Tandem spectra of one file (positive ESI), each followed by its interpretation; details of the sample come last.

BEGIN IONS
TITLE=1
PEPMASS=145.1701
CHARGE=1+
55.0547 4
58.0656 5 C3H8N+ loss of C5H13N
62.9295 6
72.0811 11 C4H10N+ loss of C4H11N
84.9598 13
85.0285 4
99.0442 7
100.0757 9
100.1121 100 C6H14N+ loss of C2H7N
101.1153 6
103.9557 5
118.0654 5
121.9664 24
122.0194 43
123.9646 11
128.0196 4
128.1437 4 C8H18N+ loss of NH3
145.1703 4 C8H21N2+ precursor
END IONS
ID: C8H21N2+; most likely C8H20N2 as [M+H]+. No structure assigned. Likely class: Organonitrogen compounds. Confidence 0.93. Retention 0.1 min.

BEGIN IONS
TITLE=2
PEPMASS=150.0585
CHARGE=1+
56.0500 100 C3H6N+ loss of C2H6O2S
57.0533 4
61.0111 31 C2H5S+ loss of C3H7NO2
74.0239 4 C2H4NO2+ loss of C3H8S
74.0603 8 C3H8NO+ loss of C2H4OS
84.0445 4 C4H6NO+ loss of CH6OS
87.0264 10 C4H7S+ loss of CH5NO2
100.0244 7
102.0550 29 C4H8NO2+ loss of CH4S
104.0529 100 C4H10NS+ loss of CH2O2
105.0562 5
110.0088 4
128.0195 16
133.0321 74 C5H9O2S+ loss of NH3
134.0354 5
150.0587 12 C5H12NO2S+ precursor
END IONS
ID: Putatively Methionine (C5H11NO2S, [M+H]+): CSCCC(N)C(=O)O. Retention 0.3 min.

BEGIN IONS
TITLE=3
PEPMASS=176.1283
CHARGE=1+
55.0547 14 C4H7+ loss of C4H11NO3
58.0656 16 C3H8N+ loss of C5H10O3
70.0654 11 C4H8N+ loss of C4H10O3
72.0811 8 C4H10N+ loss of C4H8O3
76.0759 16 C3H10NO+ loss of C5H8O2
84.0445 40 C4H6NO+ loss of C4H12O2
88.0394 9 C3H6NO2+ loss of C5H12O
101.0598 39 C5H9O2+ loss of C3H9NO
102.0551 8 C4H8NO2+ loss of C4H10O
112.1122 21 C7H14N+ loss of CH2O2 + H2O
130.0502 9
130.0866 11 C6H12NO2+ loss of C2H6O
134.0451 9
140.1073 60 C8H14NO+ loss of 2 H2O
158.0813 12
158.1176 20 C8H16NO2+ loss of H2O
159.0765 11
176.1284 100 C8H18NO3+ precursor
END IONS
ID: C8H18NO3+; most likely C8H17NO3 as [M+H]+. No structure assigned. Confidence 0.96. Retention 0.3 min.
Chance of each structure for C8H17NO3 [M+H]+: 5-(2-hydroxypropylamino)pentanoic acid, CC(O)CNCCCCC(=O)O, p=0.33; 5-(1-hydroxypropan-2-ylamino)pentanoic acid, CC(CO)NCCCCC(=O)O, p=0.06; something else, p=0.61

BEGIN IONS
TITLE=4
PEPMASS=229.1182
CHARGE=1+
70.0654 30 C4H8N+ loss of C6H9NO4
71.0494 18 C4H7O+ loss of C6H10N2O3
72.0811 22 C4H10N+ loss of C6H7NO4
86.0601 39 C4H8NO+ loss of C6H9NO3
98.0601 31 C5H8NO+ loss of C5H9NO3
100.0757 23 C5H10NO+ loss of C5H7NO3
101.0598 36 C5H9O2+ loss of C5H8N2O2
111.0442 32 C6H7O2+ loss of C4H10N2O2
118.0864 37 C5H12NO2+ loss of C5H5NO2
128.0708 22 C6H10NO2+ loss of C4H7NO2
139.0869 32 C7H11N2O+ loss of C3H6O3
142.1229 26 C8H16NO+ loss of C2HNO3
151.0391 27 C8H7O3+ loss of C2H10N2O
179.0341 27
194.0817 25 C10H12NO3+ loss of H2O + NH3
211.1079 100 C10H15N2O3+ loss of H2O
212.0920 36 C10H14NO4+ loss of NH3
229.1181 72 C10H17N2O4+ precursor
END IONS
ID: C10H17N2O4+; most likely C10H16N2O4 as [M+H]+. No structure assigned. Confidence 0.82. Retention 0.4 min.

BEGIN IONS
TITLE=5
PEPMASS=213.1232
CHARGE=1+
70.0654 44 C4H8N+ loss of C6H9NO3
82.0653 19 C5H8N+ loss of C5H9NO3
87.0441 10 C4H7O2+ loss of C6H10N2O
96.0444 12 C5H6NO+ loss of C5H11NO2
111.0442 10 C6H7O2+ loss of C4H10N2O
116.0708 11 C5H10NO2+ loss of C5H7NO
126.0552 12 C6H8NO2+ loss of C4H9NO
137.0461 14
167.0817 24 C8H11N2O2+ loss of C2H6O
168.0658 10 C8H10NO3+ loss of C2H7N
168.1020 10 C9H14NO2+ loss of CH3NO
179.0817 25 C9H11N2O2+ loss of CH6O
195.1134 10 C10H15N2O2+ loss of H2O
196.0609 11
196.0974 13 C10H14NO3+ loss of NH3
196.1085 11
197.0925 26 C9H13N2O3+ loss of CH4
213.1236 100 C10H17N2O3+ precursor
END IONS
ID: C10H17N2O3+; most likely C10H16N2O3 as [M+H]+. No structure assigned. Confidence 0.81. Retention 0.3 min.
Chance of each structure for C10H16N2O3 [M+H]+: Pro-Pro, O=C(O)C1CCCN1C(=O)C1CCCN1, p=0.18; something else, p=0.82

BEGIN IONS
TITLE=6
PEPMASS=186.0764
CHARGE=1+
70.0654 12 C4H8N+ loss of C4H4O4
72.0811 9 C4H10N+ loss of C4H2O4
84.0445 53 C4H6NO+ loss of C4H6O3
86.0965 19 C5H12N+ loss of C3O4
100.0757 10 C5H10NO+ loss of C3H2O3
112.0758 27 C6H10NO+ loss of C2H2O3
124.0760 14 C7H10NO+ loss of CH2O3
125.0236 10 C6H5O3+ loss of C2H7NO
126.0552 14 C6H8NO2+ loss of C2H4O2
138.0553 38 C7H8NO2+ loss of CH4O2
140.0710 100 C7H10NO2+ loss of CH2O2
142.0865 25 C7H12NO2+ loss of CO2
144.0658 15 C6H10NO3+ loss of C2H2O
167.0816 9
168.0657 11 C8H10NO3+ loss of H2O
169.0497 24 C8H9O4+ loss of NH3
170.0813 80
186.0765 20 C8H12NO4+ precursor
END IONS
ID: Ion formula C8H12NO4+; adduct and structure open. Confidence 0.99. Retention 0.4 min.

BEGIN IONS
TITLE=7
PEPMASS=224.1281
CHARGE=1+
55.0547 23 C4H7+ loss of C8H11NO3
83.0493 9 C5H7O+ loss of C7H11NO2
85.0285 14 C4H5O2+ loss of C8H13NO
87.0441 5 C4H7O2+ loss of C8H11NO
96.0444 7 C5H6NO+ loss of C7H12O2
101.0598 43 C5H9O2+ loss of C7H9NO
106.0652 29 C7H8N+ loss of C5H10O3
108.0445 7 C6H6NO+ loss of C6H12O2
124.0396 6 C6H6NO2+ loss of C6H12O
124.0760 45 C7H10NO+ loss of C5H8O2
126.0552 18 C6H8NO2+ loss of C6H10O
145.0498 9
162.0550 21 C9H8NO2+ loss of C3H10O
163.0596 6
178.0865 46 C10H12NO2+ loss of C2H6O
206.0816 14
208.0972 21 C11H14NO3+ loss of CH4
224.1282 100 C12H18NO3+ precursor
END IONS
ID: Precursor ion composition C12H18NO3+; no structure assigned. Retention 0.4 min.

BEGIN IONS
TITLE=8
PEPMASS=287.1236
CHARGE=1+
70.0659 19 C4H8N+
114.0552 9 C5H8NO2+ loss of C7H11NO4
127.0393 11 C6H7O3+ loss of C6H12N2O3
140.0710 41 C7H10NO2+ loss of C5H9NO4
142.0867 13 C7H12NO2+ loss of C5H7NO4
169.0975 9 C8H13N2O2+ loss of C4H6O4
183.1133 9 C9H15N2O2+ loss of C3H4O4
186.1130 10 C9H16NO3+ loss of C3H3NO3
187.1080 10 C8H15N2O3+ loss of C4H4O3
197.0927 21 C9H13N2O3+ loss of C3H6O3
211.1080 100 C10H15N2O3+ loss of C2H4O3
212.1118 12
241.1183 43 C11H17N2O4+ loss of CH2O2
244.0969 13
269.1132 80 C12H17N2O5+ loss of H2O
270.0764 10
270.1159 11
287.1231 18 C12H19N2O6+ precursor
END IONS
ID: C12H19N2O6+; most likely C12H18N2O6 as [M+H]+. No structure assigned. Confidence 0.80. Retention 0.4 min.

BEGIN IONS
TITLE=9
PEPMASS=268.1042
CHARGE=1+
136.0621 100 C5H6N5+ protonated adenine
137.0461 14 C5H5N4O+ loss of C5H9NO3
137.0654 6
152.0568 12 C5H6N5O+ loss of C5H8O3
197.0561 4 C8H9N2O4+ loss of C2H5N3
268.1034 9 C10H14N5O4+ precursor
END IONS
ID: [M+H]+ of C10H13N5O4: Adenosine, Nc1ncnc2c1ncn2C1OC(CO)C(O)C1O. Likely class: Purine nucleosides. Confidence 0.92. Retention 0.4 min.
Chance of each structure for C10H13N5O4 [M+H]+: Adenosine, Nc1ncnc2c1ncn2C1OC(CO)C(O)C1O, p=0.92; something else, p=0.08

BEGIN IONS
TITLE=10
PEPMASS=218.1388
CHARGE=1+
55.0547 16 C4H7+ loss of C6H13NO4
68.0498 14 C4H6N+ loss of C6H14O4
72.0811 100 C4H10N+ loss of C6H10O4
84.0809 98 C5H10N+ loss of C5H10O4
86.0601 14 C4H8NO+ loss of C6H12O3
100.0757 11 C5H10NO+ loss of C5H10O3
101.0598 40 C5H9O2+ loss of C5H11NO2
114.0551 42 C5H8NO2+ loss of C5H12O2
118.0864 16 C5H12NO2+ loss of C5H8O2
129.1025 24
130.0866 26 C6H12NO2+ loss of C4H8O2
154.1228 55 C9H16NO+ loss of CH2O2 + H2O
158.1175 12 C8H16NO2+ loss of C2H4O2
172.0428 36
174.1029 14
182.1179 12 C10H16NO2+ loss of 2 H2O
200.0923 12
218.1387 90 C10H20NO4+ precursor
END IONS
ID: Ion formula C10H20NO4+; adduct and structure open. Likely class: Carboxylic acids and derivatives. Confidence 1.00. Retention 0.4 min.

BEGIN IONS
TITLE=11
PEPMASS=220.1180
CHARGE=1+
69.0702 3 C5H9+ loss of C4H9NO5
72.0447 9 C3H6NO+ loss of C6H12O4
85.0649 8 C5H9O+ loss of C4H9NO4
90.0550 100 C3H8NO2+ loss of C6H10O3
95.0492 4 C6H7O+ loss of C3H11NO4
98.0237 9 C4H4NO2+ loss of C5H14O3
103.0754 7 C5H11O2+ (*C(O)C(C)(C)CO)
116.0344 15 C4H6NO3+ (*C(=O)NCCC(=O)O)
124.0760 12 C7H10NO+ loss of C2H8O4
142.0865 6 C7H12NO2+ loss of C2H6O3
184.0972 22 C9H14NO3+ loss of 2 H2O
202.1078 32 C9H16NO4+ loss of H2O
203.1113 3
220.1180 34 C9H18NO5+ precursor
END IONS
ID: [M+H]+, C9H17NO5, CC(C)(CO)C(O)C(=O)NCCC(=O)O, pantothenic acid [level 2]. Retention 0.6 min.

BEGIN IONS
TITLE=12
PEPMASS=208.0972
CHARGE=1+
55.0547 11 C4H7+ loss of C7H7NO3
83.0493 6 C5H7O+ loss of C6H7NO2
86.0965 27
87.0441 5 C4H7O2+ loss of C7H7NO
101.0598 23 C5H9O2+ loss of C6H5NO
109.0762 23
110.0602 10 C6H8NO+ loss of C5H6O2
114.0915 6
124.0396 10 C6H6NO2+ loss of C5H8O
132.1022 15
145.0650 7 C10H9O+ loss of CH5NO2
150.0551 11 C8H8NO2+ loss of C3H6O
162.0914 53 C10H12NO+ loss of CH2O2
163.0945 6
164.1071 5 C10H14NO+ loss of CO2
190.0866 6 C11H12NO2+ loss of H2O
192.0659 8 C10H10NO3+ loss of CH4
208.0971 100 C11H14NO3+ precursor
END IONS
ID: Ion formula C11H14NO3+; adduct and structure open. Confidence 0.98. Retention 0.4 min.

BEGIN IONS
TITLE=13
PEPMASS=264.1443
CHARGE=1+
81.0336 7 C5H5O+ loss of C6H17NO5
86.0965 25 C5H12N+ loss of C6H10O6
88.0393 6 C3H6NO2+ loss of C8H16O4
122.0714 58
131.0579 16
144.0480 15
154.0499 6
164.1071 7 C10H14NO+ loss of CH8O5
182.1179 22 C10H16NO2+ loss of CH6O4
200.1285 100 C10H18NO3+ loss of CH2O2 + H2O
201.1320 14
210.1127 6 C11H16NO3+ loss of 3 H2O
218.1387 24 C10H20NO4+ loss of CH2O2
228.1230 75 C11H18NO4+ loss of 2 H2O
229.1266 10
246.1336 89 C11H20NO5+ loss of H2O
247.1371 12
264.1454 15 C11H22NO6+ precursor
END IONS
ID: C11H22NO6+; most likely C11H21NO6 as [M+H]+. No structure assigned. Confidence 0.98. Retention 0.4 min.

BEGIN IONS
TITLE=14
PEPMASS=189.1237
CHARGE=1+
69.0338 9 C4H5O+ loss of C4H12N2O2
72.0811 80 C4H10N+ loss of C4H7NO3
83.0493 8 C5H7O+ loss of C3H10N2O2
84.0445 13 C4H6NO+ loss of C4H11NO2
84.0809 9 C5H10N+ loss of C3H7NO3
86.0601 21 C4H8NO+ loss of C4H9NO2
100.0757 39 C5H10NO+ loss of C3H7NO2
101.0598 9 C5H9O2+ loss of C3H8N2O
102.0551 7 C4H8NO2+ loss of C4H9NO
118.0864 100 C5H12NO2+ loss of C3H5NO
130.0502 38 C5H8NO3+ loss of C3H9N
142.0865 11 C7H12NO2+ loss of CH5NO
143.1182 30 C7H15N2O+ loss of CH2O2
144.1022 10 C7H14NO2+ loss of CH3NO
153.0548 10
154.0864 16 C8H12NO2+ loss of H2O + NH3
172.0969 30 C8H14NO3+ loss of NH3
189.1237 12 C8H17N2O3+ precursor
END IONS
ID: C8H17N2O3+; most likely C8H16N2O3 as [M+H]+. No structure assigned. Likely class: Carboxylic acids and derivatives. Confidence 0.94. Retention 0.5 min.
Chance of each structure for C8H16N2O3 [M+H]+: Ala-Val, CC(N)C(=O)NC(C(=O)O)C(C)C, p=0.14; 2-(3-aminopropanoylamino)-3-methylbutanoic acid, CC(C)C(NC(=O)CCN)C(=O)O, p=0.04; something else, p=0.82

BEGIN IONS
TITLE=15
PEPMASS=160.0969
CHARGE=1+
55.0547 7 C4H7+ loss of C3H7NO3
60.0812 20 C3H10N+ loss of C4H4O3
70.0654 5 C4H8N+ loss of C3H6O3
81.0337 5 C5H5O+ loss of C2H9NO2
86.0601 8 C4H8NO+ loss of C3H6O2
98.0601 61 C5H8NO+ loss of C2H6O2
99.0552 3
99.0635 3
100.0757 6 C5H10NO+ loss of C2H4O2
101.0598 31 C5H9O2+ loss of C2H5NO
113.9639 16
114.1279 39
115.1312 3
124.0760 9 C7H10NO+ loss of 2 H2O
131.9745 5
142.0865 100 C7H12NO2+ loss of H2O
143.0898 9
160.0969 36 C7H14NO3+ precursor
END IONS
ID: C7H14NO3+; most likely C7H13NO3 as [M+H]+. No structure assigned. Confidence 0.94. Retention 0.4 min.
Chance of each structure for C7H13NO3 [M+H]+: 1-(2,3-dihydroxypropyl)pyrrolidin-2-one, O=C1CCCN1CC(O)CO (in silico), p=0.12; something else, p=0.88

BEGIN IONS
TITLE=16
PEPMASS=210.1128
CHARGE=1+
55.0547 17 C4H7+ loss of C7H9NO3
83.0493 6 C5H7O+ loss of C6H9NO2
85.0285 5 C4H5O2+ loss of C7H11NO
86.0965 30 C5H12N+ loss of C6H4O3
87.0441 5 C4H7O2+ loss of C7H9NO
101.0598 41 C5H9O2+ loss of C6H7NO
109.0762 3
110.0602 100 C6H8NO+ loss of C5H8O2
111.0635 7
114.0915 4
126.0552 4 C6H8NO2+ loss of C5H8O
132.1022 17
151.1231 3
194.0817 4 C10H12NO3+ loss of CH4
210.1128 93 C11H16NO3+ precursor
END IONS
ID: Ion formula C11H16NO3+; adduct and structure open. Confidence 0.98. Retention 0.3 min.

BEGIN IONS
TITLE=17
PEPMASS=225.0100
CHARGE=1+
85.0285 5 C4H5O2+ loss of C3H5KN2S
96.0444 5 C5H6NO+ loss of C2H4KNOS
119.0014 5 C4H4KN2+ loss of C3H6O2S
137.0121 27 C4H6KN2O+ loss of C3H4OS
138.0126 3
146.9963 19 C5H4KN2O+ loss of C2H6OS
155.0225 5 C4H8KN2O2+ loss of C3H2S
165.0068 100 C5H6KN2O2+ loss of C2H4S
166.0074 14
167.0042 9 C5H8KN2S+ loss of C2H2O2
183.0176 8
225.0101 5 C7H10KN2O2S+ precursor
END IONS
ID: Ion formula probably C7H10KN2O2S+. Confidence 0.85. Retention 0.3 min.

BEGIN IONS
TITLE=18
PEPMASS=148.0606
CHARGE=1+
56.0499 3 C3H6N+ loss of C2H4O4
84.0445 100 C4H6NO+ loss of CH2O2 + H2O
84.0808 16
85.0478 5
88.0393 6
102.0550 32 C4H8NO2+ loss of CH2O2
108.0165 4
130.0502 28 C5H8NO3+ loss of H2O
130.0865 7
137.0121 3
148.0606 7 C5H10NO4+ precursor
END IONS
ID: C5H9NO4, seen as [M+H]+. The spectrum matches glutamic acid, NC(CCC(=O)O)C(=O)O (MSI level 2). Retention 0.3 min.

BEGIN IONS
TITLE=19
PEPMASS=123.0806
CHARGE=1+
55.9349 9
67.0546 6 C5H7+ loss of C3H4O
68.0499 2
72.9375 3
79.0181 3 C5H3O+ loss of C3H8
79.0545 8 C6H7+ loss of C2H4O
81.0451 2
81.0700 3 C6H9+ loss of C2H2O
95.0492 24 C6H7O+ loss of C2H4
95.0855 3 C7H11+ loss of CO
96.0445 10
96.0524 3
96.0807 2
97.0077 2
100.0244 7
105.0338 2
105.0699 3 C8H9+ loss of H2O
123.0807 100 C8H11O+ precursor
END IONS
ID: C8H11O+; most likely C8H10O as [M+H]+. No structure assigned. Confidence 0.95. Retention 0.0 min.
Chance of each structure for C8H10O [M+H]+: 4-Ethylphenol, CCc1ccc(O)cc1, p=0.12; 2-Ethylphenol, CCc1ccccc1O, p=0.07; 3-Ethylphenol, CCc1cccc(O)c1, p=0.06; 2-Phenylethanol, OCCc1ccccc1, p=0.03; 1-Phenylethanol, CC(O)c1ccccc1, p=0.03; something else, p=0.69

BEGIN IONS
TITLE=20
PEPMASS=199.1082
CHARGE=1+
70.0654 15 C4H8N+ loss of C5H7NO3
72.0811 20 C4H10N+ loss of C5H5NO3
123.0079 24
127.0392 12 C6H7O3+ loss of C3H8N2
133.0763 10 C8H9N2+ loss of CH6O3
135.0920 10 C8H11N2+ loss of CH2O2 + H2O
151.0868 16 C8H11N2O+ loss of CH4O2
153.1024 12 C8H13N2O+ loss of CH2O2
154.1228 12
155.0340 18
163.0866 79 C9H11N2O+ loss of 2 H2O
171.0878 25
181.0724 14
181.0974 94 C9H13N2O2+ loss of H2O
181.1338 17
182.0818 12 C9H12NO3+ loss of NH3
183.0292 23
199.1082 100 C9H15N2O3+ precursor
END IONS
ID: C9H15N2O3+; most likely C9H14N2O3 as [M+H]+. No structure assigned. Confidence 0.88. Retention 0.4 min.
Chance of each structure for C9H14N2O3 [M+H]+: 2-Methyl-3-(2',3',4'-trihydroxybutyl)pyrazine, Cc1nccnc1CC(O)C(O)CO, p=0.08; 4-(6-methylpyrazin-2-yl)butane-1,2,3-triol, Cc1cncc(CC(O)C(O)CO)n1, p=0.04; something else, p=0.88

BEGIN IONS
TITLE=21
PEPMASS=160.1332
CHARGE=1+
55.0548 11 C4H7+ loss of C4H11NO2
59.0496 2
60.0812 30 C3H10N+ loss of C5H8O2
83.0493 4 C5H7O+ loss of C3H11NO
101.0598 46 C5H9O2+ loss of C3H9N
102.0632 2
133.0350 2
160.1333 100 C8H18NO2+ precursor
END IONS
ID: Ion formula C8H18NO2+; adduct and structure open. Confidence 1.00. Retention 0.3 min.

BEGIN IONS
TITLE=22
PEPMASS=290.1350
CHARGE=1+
70.0655 4 C4H8N+
72.0811 2 C4H10N+
81.0337 3 C5H5O+
86.0602 6 C4H8NO+
87.0441 7 C4H7O2+
96.0444 3 C5H6NO+ loss of C6H14N2O5
98.0601 3 C5H8NO+ loss of C6H12N2O5
130.0503 2 C5H8NO3+ loss of C6H12N2O3
144.0658 5 C6H10NO3+ loss of C5H10N2O3
146.0927 16 C5H12N3O2+ loss of C6H8O4
160.1333 12 C8H18NO2+ loss of C3H2N2O4
166.0864 4 C9H12NO2+ loss of C2H8N2O4
182.0816 7 C9H12NO3+ loss of C2H8N2O3
200.1035 6 C8H14N3O3+ loss of C3H6O3
255.0974 2 C11H15N2O5+ loss of H2O + NH3
272.1244 7 C11H18N3O5+ loss of H2O
273.1080 4 C11H17N2O6+ loss of NH3
290.1349 100 C11H20N3O6+ precursor
END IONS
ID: Ion formula probably C11H20N3O6+. Confidence 0.77. Retention 0.3 min.

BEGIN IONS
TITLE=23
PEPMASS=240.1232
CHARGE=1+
55.0547 15 C4H7+ loss of C8H11NO4
70.0654 7 C4H8N+ loss of C8H10O4
83.0493 7 C5H7O+ loss of C7H11NO3
101.0598 37 C5H9O2+ loss of C7H9NO2
110.0603 7 C6H8NO+ loss of C6H10O3
110.0714 8
122.0603 58 C7H8NO+ loss of C5H10O3
138.0917 28 C8H12NO+ loss of C4H6O3
140.0710 16 C7H10NO2+ loss of C5H8O2
156.0768 7
178.0977 17
194.1181 6 C11H16NO2+ loss of CH2O2
222.1126 99 C12H16NO3+ loss of H2O
223.1162 13
223.1443 8
224.0916 6 C11H14NO4+ loss of CH4
224.1031 7
240.1230 100 C12H18NO4+ precursor
END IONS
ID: Ion formula C12H18NO4+; adduct and structure open. Confidence 0.99. Retention 0.5 min.

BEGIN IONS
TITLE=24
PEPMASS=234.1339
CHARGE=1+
74.0603 100 C3H8NO+ loss of C7H12O4
86.0965 23 C5H12N+ loss of C5H8O5
100.0757 22 C5H10NO+ loss of C5H10O4
101.0598 16 C5H9O2+ loss of C5H11NO3
111.0442 15 C6H7O2+ loss of C4H13NO3
112.0758 16 C6H10NO+ loss of C4H10O4
132.1022 26 C6H14NO2+ loss of C4H6O3
144.1022 21 C7H14NO2+ loss of C3H6O3
146.0273 40
156.1020 48 C8H14NO2+ loss of C2H6O3
172.0969 38 C8H14NO3+ loss of C2H6O2
174.1127 38 C8H16NO3+ loss of C2H4O2
187.1446 16
190.1077 14 C8H16NO4+ loss of C2H4O
192.0329 20
192.1233 21 C8H18NO4+ loss of C2H2O
216.1231 63 C10H18NO4+ loss of H2O
217.0975 24
END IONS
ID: C10H20NO5+; most likely C10H19NO5 as [M+H]+. No structure assigned. Confidence 0.89. Retention 0.6 min.

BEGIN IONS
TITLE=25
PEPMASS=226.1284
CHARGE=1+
61.0288 23 C2H5O2+ loss of C6H15NO4
73.0287 10 C3H5O2+ loss of C5H15NO4
85.0285 100 C4H5O2+ loss of C4H15NO4
91.0390 41 C3H7O3+ loss of C5H13NO3
96.0444 20
97.0285 30 C5H5O2+ loss of C3H15NO4
101.0598 16 C5H9O2+ loss of C3H11NO4
110.0714 13
111.0442 19 C6H7O2+ loss of C2H13NO4
116.0707 9
126.0552 23
127.0392 33 C6H7O3+ loss of C2H13NO3
140.0345 9
145.0498 45 C6H9O4+ loss of C2H11NO2
156.0768 9
163.0601 17 C6H11O5+ loss of C2H9NO
208.0972 16
209.1287 8
END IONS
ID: Ion formula C8H20NO6+; adduct and structure open. Likely class: Organooxygen compounds. Confidence 0.98. Retention 0.3 min.

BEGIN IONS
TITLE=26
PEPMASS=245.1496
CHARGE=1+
55.0547 3 C4H7+ loss of C7H14N2O4
70.0654 2 C4H8N+ loss of C7H13NO4
72.0811 4 C4H10N+ loss of C7H11NO4
84.0445 2 C4H6NO+ loss of C7H15NO3
86.0965 2 C5H12N+ loss of C6H9NO4
100.0757 25 C5H10NO+ loss of C6H11NO3
101.0598 14 C5H9O2+ loss of C6H12N2O2
118.0864 20 C5H12NO2+ loss of C6H9NO2
127.0505 4 C5H7N2O2+ loss of C6H14O2
128.0538 3
142.0324 3
145.0974 4 C6H13N2O2+ loss of C5H8O2
166.0865 2 C9H12NO2+ loss of C2H9NO2
181.0974 5 C9H13N2O2+ loss of C2H8O2
182.0816 2 C9H12NO3+ loss of C2H9NO
212.0919 2
218.0812 2
245.1496 100 C11H21N2O4+ precursor
END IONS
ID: Ion formula C11H21N2O4+; adduct and structure open. Confidence 0.98. Retention 0.5 min.

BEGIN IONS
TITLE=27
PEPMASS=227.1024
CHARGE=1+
70.0655 57 C4H8N+ loss of C6H7NO4
84.0445 55 C4H6NO+ loss of C6H9NO3
98.0601 8 C5H8NO+ loss of C5H7NO3
101.0599 9 C5H9O2+ loss of C5H6N2O2
116.0708 100 C5H10NO2+ loss of C5H5NO2
126.0552 19 C6H8NO2+ loss of C4H7NO2
149.0962 9
181.0975 28 C9H13N2O2+ loss of CH2O2
182.0815 7 C9H12NO3+ loss of CH3NO
183.1132 7 C9H15N2O2+ loss of CO2
192.1131 13
199.0718 29 C8H11N2O4+ loss of C2H4
208.1079 18
209.0924 40 C10H13N2O3+ loss of H2O
210.0763 6 C10H12NO4+ loss of NH3
210.1125 8
210.1234 22
227.1021 41 C10H15N2O4+ precursor
END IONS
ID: Ion formula C10H15N2O4+; adduct and structure open. Likely class: Carboxylic acids and derivatives. Confidence 1.00. Retention 0.6 min.

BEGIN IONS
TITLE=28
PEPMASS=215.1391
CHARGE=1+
55.0548 5 C4H7+ loss of C6H12N2O3
70.0655 28 C4H8N+ loss of C6H11NO3
72.0811 66 C4H10N+ loss of C6H9NO3
84.0445 5
84.0809 4 C5H10N+ loss of C5H9NO3
98.0601 4
100.0757 4
116.0708 100 C5H10NO2+ loss of C5H9NO
117.0741 6
118.0864 7
124.0760 8
151.0392 5
152.0708 6
158.0812 5
170.0814 13 C8H12NO3+ loss of C2H7N
197.0927 5
198.0766 14
215.1389 14 C10H19N2O3+ precursor
END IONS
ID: [M+H]+ of C10H18N2O3. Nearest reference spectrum Valylproline, CC(C)C(N)C(=O)N1CCCC1C(=O)O; the fit is partial, so an isomer is as likely. Retention 0.6 min.

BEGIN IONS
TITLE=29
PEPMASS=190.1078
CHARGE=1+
55.0547 8 C4H7+ loss of C4H9NO4
72.0447 15 C3H6NO+ loss of C5H10O3
83.0493 5 C5H7O+ loss of C3H9NO3
84.0446 6 C4H6NO+ loss of C4H10O3
86.0965 17 C5H12N+ loss of C3H4O4
98.0965 8 C6H12N+ loss of C2H4O4
100.0757 54 C5H10NO+ loss of C3H6O3
101.0598 24 C5H9O2+ loss of C3H7NO2
101.0791 3
126.0916 100 C7H12NO+ loss of CH2O2 + H2O
127.0950 9
130.0502 17 C5H8NO3+ loss of C3H8O
132.1022 9 C6H14NO2+ loss of C2H2O2
143.1182 9
144.1022 75 C7H14NO2+ loss of CH2O2
145.1055 7
162.1126 4
172.0969 34 C8H14NO3+ loss of H2O
END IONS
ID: Ion formula C8H16NO4+; adduct and structure open. Confidence 1.00. Retention 0.6 min.

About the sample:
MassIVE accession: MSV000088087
